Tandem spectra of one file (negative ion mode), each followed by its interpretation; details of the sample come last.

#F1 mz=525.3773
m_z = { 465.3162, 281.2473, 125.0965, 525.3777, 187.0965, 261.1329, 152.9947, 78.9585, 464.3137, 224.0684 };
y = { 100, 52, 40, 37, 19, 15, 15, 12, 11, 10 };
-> Composition C30H53O7-; not identified further. Class: Glycerolipids. Confidence 0.96. RT 2.5 min. Collision energy 35.
Annotated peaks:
- 125.0965: C8H13O-
- 187.0965: C9H15O4-
- 261.1329: C12H21O6-
- 281.2473: C18H33O2-
- 465.3162: C27H45O6- (C3H8O lost)
- 525.3777: C30H53O7- (precursor)

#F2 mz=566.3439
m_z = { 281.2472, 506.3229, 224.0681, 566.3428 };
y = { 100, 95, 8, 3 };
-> LPC 18:1, C26H52NO7P, [M+HCOO]-; lysophosphatidylcholine by its class-specific fragments. RT 2.6 min. Collision energy 35.
Annotated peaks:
- 224.0681: C7H15NO5P-
- 281.2472: C18H33O2-
- 506.3229: C25H49NO7P- (C2H4O2 lost)
- 566.3428: C27H53NO9P- (precursor)

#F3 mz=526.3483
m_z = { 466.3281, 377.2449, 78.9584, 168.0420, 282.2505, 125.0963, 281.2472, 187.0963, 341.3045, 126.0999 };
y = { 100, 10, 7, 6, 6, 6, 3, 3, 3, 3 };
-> Composition C25H53NO8P-; not identified further. Class: Glycerophospholipids. Confidence 0.99. RT 2.6 min. Collision energy 35.
Annotated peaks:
- 78.9584: O3P-
- 125.0963: C8H13O-
- 168.0420: C4H11NO4P-
- 377.2449: C19H38O5P-
- 466.3281: C23H49NO6P- (C2H4O2 lost)

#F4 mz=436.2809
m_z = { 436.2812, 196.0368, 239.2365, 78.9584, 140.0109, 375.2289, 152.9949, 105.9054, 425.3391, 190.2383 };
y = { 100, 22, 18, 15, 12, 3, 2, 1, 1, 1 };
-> Composition C21H43NO6P-; not identified further. Class: Glycerophospholipids. Confidence 1.00. RT 2.6 min. Collision energy 35.
Annotated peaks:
- 78.9584: O3P-
- 140.0109: C2H7NO4P-
- 152.9949: C3H6O5P-
- 196.0368: C5H11NO5P-
- 239.2365: C16H31O-
- 375.2289: C19H36O5P- (C2H7NO lost)
- 436.2812: C21H43NO6P- (precursor)

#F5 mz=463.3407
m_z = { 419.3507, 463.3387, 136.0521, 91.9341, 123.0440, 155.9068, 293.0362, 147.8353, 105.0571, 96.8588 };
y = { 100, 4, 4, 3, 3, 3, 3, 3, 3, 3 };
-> Composition C28H47O5-; not identified further. Class: Prenol lipids. Confidence 0.98. RT 2.6 min. Collision energy 35.
Annotated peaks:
- 419.3507: C27H47O3- (CO2 lost)
- 463.3387: C28H47O5- (precursor)

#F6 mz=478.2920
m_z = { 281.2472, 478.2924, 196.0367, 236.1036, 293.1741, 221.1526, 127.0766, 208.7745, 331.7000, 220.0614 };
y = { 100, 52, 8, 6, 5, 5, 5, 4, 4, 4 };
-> Fragments are those of a lysophosphatidylethanolamine. Mass fits LPE 18:1, C23H46NO7P, as [M-H]-. RT 2.6 min. Collision energy 35.
Annotated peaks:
- 127.0766: C7H11O2-
- 196.0367: C5H11NO5P-
- 221.1526: C14H21O2-
- 236.1036: C9H19NO4P-
- 281.2472: C18H33O2-
- 478.2924: C23H45NO7P- (precursor)

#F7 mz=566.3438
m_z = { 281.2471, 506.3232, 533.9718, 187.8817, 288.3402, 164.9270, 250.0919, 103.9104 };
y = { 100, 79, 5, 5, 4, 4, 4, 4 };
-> Lipid: LPC 18:1 (C26H52NO7P, [M+HCOO]-). Double-bond position and branching are not determined. RT 2.6 min. Collision energy 35.
Annotated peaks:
- 281.2471: C18H33O2-
- 506.3232: C25H49NO7P- (C2H4O2 lost)

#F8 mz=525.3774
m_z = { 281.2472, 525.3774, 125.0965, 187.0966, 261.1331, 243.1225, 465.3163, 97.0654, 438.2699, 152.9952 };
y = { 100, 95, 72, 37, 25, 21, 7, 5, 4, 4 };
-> Composition C30H53O7-; not identified further. Class: Glycerolipids. Confidence 1.00. RT 2.7 min. Collision energy 35.
Annotated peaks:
- 97.0654: C6H9O-
- 125.0965: C8H13O-
- 187.0966: C9H15O4-
- 243.1225: C12H19O5-
- 261.1331: C12H21O6-
- 281.2472: C18H33O2-
- 465.3163: C27H45O6- (C3H8O lost)
- 525.3774: C30H53O7- (precursor)

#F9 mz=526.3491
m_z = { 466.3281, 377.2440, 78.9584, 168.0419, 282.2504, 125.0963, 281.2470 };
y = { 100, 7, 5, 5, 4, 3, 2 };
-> Likely formula C24H52NO6P ([M+HCOO]-, ion C25H53NO8P-). Class: Glycerophospholipids. Confidence 0.98. RT 2.7 min. Collision energy 35.
Annotated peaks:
- 78.9584: O3P-
- 168.0419: C4H11NO4P-
- 377.2440: C19H38O5P-
- 466.3281: C23H49NO6P- (C2H4O2 lost)

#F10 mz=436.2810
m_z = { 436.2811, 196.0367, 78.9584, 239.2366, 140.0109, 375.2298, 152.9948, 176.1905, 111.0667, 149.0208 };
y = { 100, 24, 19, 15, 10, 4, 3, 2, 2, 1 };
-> Composition C21H43NO6P-; not identified further. Class: Glycerophospholipids. Confidence 1.00. RT 2.7 min. Collision energy 35.
Annotated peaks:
- 78.9584: O3P-
- 140.0109: C2H7NO4P-
- 152.9948: C3H6O5P-
- 196.0367: C5H11NO5P-
- 239.2366: C16H31O-
- 375.2298: C19H36O5P- (C2H7NO lost)
- 436.2811: C21H43NO6P- (precursor)

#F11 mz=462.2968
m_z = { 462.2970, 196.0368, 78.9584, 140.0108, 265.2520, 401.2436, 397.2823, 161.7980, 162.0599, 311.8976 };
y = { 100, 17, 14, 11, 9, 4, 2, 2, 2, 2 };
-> Composition C23H45NO6P-; not identified further. Class: Glycerophospholipids. Confidence 1.00. RT 2.7 min. Collision energy 35.
Annotated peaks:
- 78.9584: O3P-
- 140.0108: C2H7NO4P-
- 196.0368: C5H11NO5P-
- 265.2520: C18H33O-
- 401.2436: C21H38O5P- (C2H7NO lost)
- 462.2970: C23H45NO6P- (precursor)

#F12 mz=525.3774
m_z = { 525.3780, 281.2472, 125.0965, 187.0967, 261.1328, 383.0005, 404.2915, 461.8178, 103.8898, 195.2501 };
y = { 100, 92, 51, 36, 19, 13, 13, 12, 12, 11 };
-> Composition C30H53O7-; not identified further. Class: Glycerolipids. Confidence 1.00. RT 2.7 min. Collision energy 35.
Annotated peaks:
- 125.0965: C8H13O-
- 187.0967: C9H15O4-
- 261.1328: C12H21O6-
- 281.2472: C18H33O2-
- 525.3780: C30H53O7- (precursor)

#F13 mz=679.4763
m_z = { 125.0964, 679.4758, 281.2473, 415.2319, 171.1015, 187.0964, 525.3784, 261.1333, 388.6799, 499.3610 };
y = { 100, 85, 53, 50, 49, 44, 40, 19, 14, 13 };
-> Composition C39H67O9-; not identified further. Class: Glycerolipids. Confidence 0.98. RT 2.9 min. Collision energy 35.
Annotated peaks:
- 125.0964: C8H13O-
- 171.1015: C9H15O3-
- 187.0964: C9H15O4-
- 261.1333: C12H21O6-
- 281.2473: C18H33O2-
- 415.2319: C21H35O8-
- 499.3610: C28H51O7-
- 525.3784: C30H53O7-
- 679.4758: C39H67O9- (precursor)

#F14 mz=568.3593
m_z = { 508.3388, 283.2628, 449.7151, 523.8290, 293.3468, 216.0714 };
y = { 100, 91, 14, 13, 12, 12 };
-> Fragments are those of a lysophosphatidylcholine. Mass fits LPC 18:0, C26H54NO7P, as [M+HCOO]-. RT 3.0 min. Collision energy 35.
Annotated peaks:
- 283.2628: C18H35O2-
- 508.3388: C25H51NO7P- (C2H4O2 lost)

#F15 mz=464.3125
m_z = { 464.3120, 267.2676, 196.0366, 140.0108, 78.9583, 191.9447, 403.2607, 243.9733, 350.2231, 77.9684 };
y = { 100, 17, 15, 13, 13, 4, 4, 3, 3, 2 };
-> Composition C23H47NO6P-; not identified further. Class: Glycerophospholipids. Confidence 1.00. RT 3.0 min. Collision energy 35.
Annotated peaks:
- 78.9583: O3P-
- 140.0108: C2H7NO4P-
- 196.0366: C5H11NO5P-
- 267.2676: C18H35O-
- 403.2607: C21H40O5P- (C2H7NO lost)
- 464.3120: C23H47NO6P- (precursor)

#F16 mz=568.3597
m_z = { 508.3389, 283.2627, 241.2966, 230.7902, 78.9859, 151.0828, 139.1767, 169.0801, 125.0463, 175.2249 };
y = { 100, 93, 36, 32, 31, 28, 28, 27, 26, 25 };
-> lysophosphatidylcholine; LPC 18:0; C26H54NO7P; [M+HCOO]-. RT 3.1 min. Collision energy 35.
Annotated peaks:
- 125.0463: C3H9O5-
- 283.2627: C18H35O2-
- 508.3389: C25H51NO7P- (C2H4O2 lost)

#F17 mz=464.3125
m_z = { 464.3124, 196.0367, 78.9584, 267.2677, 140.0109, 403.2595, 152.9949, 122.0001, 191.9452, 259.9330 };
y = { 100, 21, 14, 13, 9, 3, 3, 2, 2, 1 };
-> Composition C23H47NO6P-; not identified further. Class: Glycerophospholipids. Confidence 1.00. RT 3.1 min. Collision energy 35.
Annotated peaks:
- 78.9584: O3P-
- 122.0001: C2H5NO3P-
- 140.0109: C2H7NO4P-
- 152.9949: C3H6O5P-
- 196.0367: C5H11NO5P-
- 267.2677: C18H35O-
- 403.2595: C21H40O5P- (C2H7NO lost)
- 464.3124: C23H47NO6P- (precursor)

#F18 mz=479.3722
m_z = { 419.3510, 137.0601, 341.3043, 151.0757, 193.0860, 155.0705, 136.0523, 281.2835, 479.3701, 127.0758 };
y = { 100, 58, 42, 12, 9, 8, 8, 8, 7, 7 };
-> Tentative composition C29H51O5-. Confidence 0.81. RT 3.3 min. Collision energy 35.
Annotated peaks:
- 127.0758: C7H11O2-
- 137.0601: C8H9O2-
- 151.0757: C9H11O2-
- 155.0705: C8H11O3-
- 193.0860: C11H13O3-
- 281.2835: C19H37O-
- 341.3043: C21H41O3-
- 419.3510: C27H47O3- (C2H4O2 lost)
- 479.3701: C29H51O5- (precursor)

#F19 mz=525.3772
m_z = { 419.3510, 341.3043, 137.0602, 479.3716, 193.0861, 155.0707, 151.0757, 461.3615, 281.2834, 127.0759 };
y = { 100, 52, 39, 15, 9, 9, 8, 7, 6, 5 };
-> Composition C30H53O7-; not identified further. Confidence 0.99. RT 3.4 min. Collision energy 35.
Annotated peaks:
- 127.0759: C7H11O2-
- 137.0602: C8H9O2-
- 151.0757: C9H11O2-
- 155.0707: C8H11O3-
- 193.0861: C11H13O3-
- 281.2834: C19H37O-
- 341.3043: C21H41O3-
- 419.3510: C27H47O3-
- 461.3615: C29H49O4- (CH2O2 + H2O lost)
- 479.3716: C29H51O5- (CH2O2 lost)

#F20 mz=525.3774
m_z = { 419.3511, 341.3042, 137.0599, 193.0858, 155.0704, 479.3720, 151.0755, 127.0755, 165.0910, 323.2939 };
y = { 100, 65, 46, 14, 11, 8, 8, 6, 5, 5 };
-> Composition C30H53O7-; not identified further. Confidence 0.99. RT 3.5 min. Collision energy 35.
Annotated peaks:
- 127.0755: C7H11O2-
- 137.0599: C8H9O2-
- 151.0755: C9H11O2-
- 155.0704: C8H11O3-
- 165.0910: C10H13O2-
- 193.0858: C11H13O3-
- 323.2939: C21H39O2-
- 341.3042: C21H41O3-
- 419.3511: C27H47O3-
- 479.3720: C29H51O5- (CH2O2 lost)

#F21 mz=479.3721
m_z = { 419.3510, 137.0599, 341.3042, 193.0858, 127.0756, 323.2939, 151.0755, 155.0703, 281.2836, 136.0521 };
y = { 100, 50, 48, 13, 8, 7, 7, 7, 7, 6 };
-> Tentative composition C29H51O5-. Confidence 0.81. RT 3.5 min. Collision energy 35.
Annotated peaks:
- 127.0756: C7H11O2-
- 137.0599: C8H9O2-
- 151.0755: C9H11O2-
- 155.0703: C8H11O3-
- 193.0858: C11H13O3-
- 281.2836: C19H37O-
- 323.2939: C21H39O2-
- 341.3042: C21H41O3-
- 419.3510: C27H47O3- (C2H4O2 lost)

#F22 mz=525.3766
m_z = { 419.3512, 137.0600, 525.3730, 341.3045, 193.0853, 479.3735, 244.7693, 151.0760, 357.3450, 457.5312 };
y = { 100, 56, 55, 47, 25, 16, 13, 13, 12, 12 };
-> Composition C30H53O7-; not identified further. Confidence 0.99. RT 3.5 min. Collision energy 35.
Annotated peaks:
- 137.0600: C8H9O2-
- 151.0760: C9H11O2-
- 193.0853: C11H13O3-
- 341.3045: C21H41O3-
- 419.3512: C27H47O3-
- 479.3735: C29H51O5- (CH2O2 lost)
- 525.3730: C30H53O7- (precursor)

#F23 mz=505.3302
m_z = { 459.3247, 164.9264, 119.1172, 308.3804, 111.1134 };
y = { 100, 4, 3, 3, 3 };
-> Composition C33H45O4-; not identified further. Confidence 0.94. RT 4.3 min. Collision energy 35.
Annotated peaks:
- 459.3247: C32H43O2- (CH2O2 lost)

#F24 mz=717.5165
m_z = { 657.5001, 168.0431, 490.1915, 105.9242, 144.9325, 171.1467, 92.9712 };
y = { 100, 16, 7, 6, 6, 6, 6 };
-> sphingomyelin; SM 32:2;O2; C37H73N2O6P; [M+HCOO]-. RT 4.3 min. Collision energy 35.
Annotated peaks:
- 168.0431: C4H11NO4P-

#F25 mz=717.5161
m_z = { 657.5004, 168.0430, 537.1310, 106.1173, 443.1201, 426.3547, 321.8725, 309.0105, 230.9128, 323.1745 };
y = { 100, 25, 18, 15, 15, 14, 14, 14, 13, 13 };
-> sphingomyelin; SM 32:2;O2; C37H73N2O6P; [M+HCOO]-. Only the total of carbons and double bonds is known. RT 4.4 min. Collision energy 35.
Annotated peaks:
- 168.0430: C4H11NO4P-
- 426.3547: C25H48NO4-

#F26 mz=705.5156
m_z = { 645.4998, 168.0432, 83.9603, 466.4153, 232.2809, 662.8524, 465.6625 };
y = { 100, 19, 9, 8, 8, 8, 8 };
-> Fragments are those of a sphingomyelin. Mass fits SM 31:1;O2, C36H73N2O6P, as [M+HCOO]-. RT 4.7 min. Collision energy 35.

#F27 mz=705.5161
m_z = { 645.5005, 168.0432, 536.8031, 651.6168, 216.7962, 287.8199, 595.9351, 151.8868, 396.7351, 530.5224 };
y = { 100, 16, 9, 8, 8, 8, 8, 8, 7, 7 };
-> SM 31:1;O2, C36H73N2O6P, [M+HCOO]-; sphingomyelin by its class-specific fragments. RT 4.8 min. Collision energy 35.

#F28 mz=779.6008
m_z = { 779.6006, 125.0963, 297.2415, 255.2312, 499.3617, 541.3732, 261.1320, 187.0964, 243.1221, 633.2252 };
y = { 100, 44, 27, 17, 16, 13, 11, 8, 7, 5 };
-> Likely formula C46H84O9 ([M-H]-, ion C46H83O9-). Confidence 0.95. RT 5.1 min. Collision energy 35.
Annotated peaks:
- 125.0963: C8H13O-
- 187.0964: C9H15O4-
- 243.1221: C12H19O5-
- 255.2312: C16H31O2-
- 261.1320: C12H21O6-
- 297.2415: C18H33O3-
- 499.3617: C28H51O7-
- 541.3732: C30H53O8-
- 779.6006: C46H83O9- (precursor)

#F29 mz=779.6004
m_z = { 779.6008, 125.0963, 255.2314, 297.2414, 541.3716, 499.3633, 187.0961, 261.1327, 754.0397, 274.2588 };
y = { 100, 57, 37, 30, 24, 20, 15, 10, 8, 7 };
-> Likely formula C46H84O9 ([M-H]-, ion C46H83O9-). Confidence 0.96. RT 5.2 min. Collision energy 35.
Annotated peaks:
- 125.0963: C8H13O-
- 187.0961: C9H15O4-
- 255.2314: C16H31O2-
- 261.1327: C12H21O6-
- 297.2414: C18H33O3-
- 499.3633: C28H51O7-
- 541.3716: C30H53O8-
- 779.6008: C46H83O9- (precursor)

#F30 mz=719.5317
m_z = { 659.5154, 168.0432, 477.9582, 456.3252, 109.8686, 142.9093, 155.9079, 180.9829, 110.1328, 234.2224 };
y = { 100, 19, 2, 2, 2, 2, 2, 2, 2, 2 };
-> Lipid: SM 32:1;O2 (C37H75N2O6P, [M+HCOO]-). RT 5.2 min. Collision energy 35.

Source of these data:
Organism or sample type: Homo sapiens
Instrument: Obitrap ID-X Tribrid
Study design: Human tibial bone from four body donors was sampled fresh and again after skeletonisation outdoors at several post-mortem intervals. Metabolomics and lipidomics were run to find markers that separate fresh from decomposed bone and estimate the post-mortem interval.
Time: 2-10 days (fresh, pre-placement)
Method: HILIC, negative ESI, metabolomics
Decomposition stage: Fresh
Material: tibial bone
Clinical group: deceased body donor
Project: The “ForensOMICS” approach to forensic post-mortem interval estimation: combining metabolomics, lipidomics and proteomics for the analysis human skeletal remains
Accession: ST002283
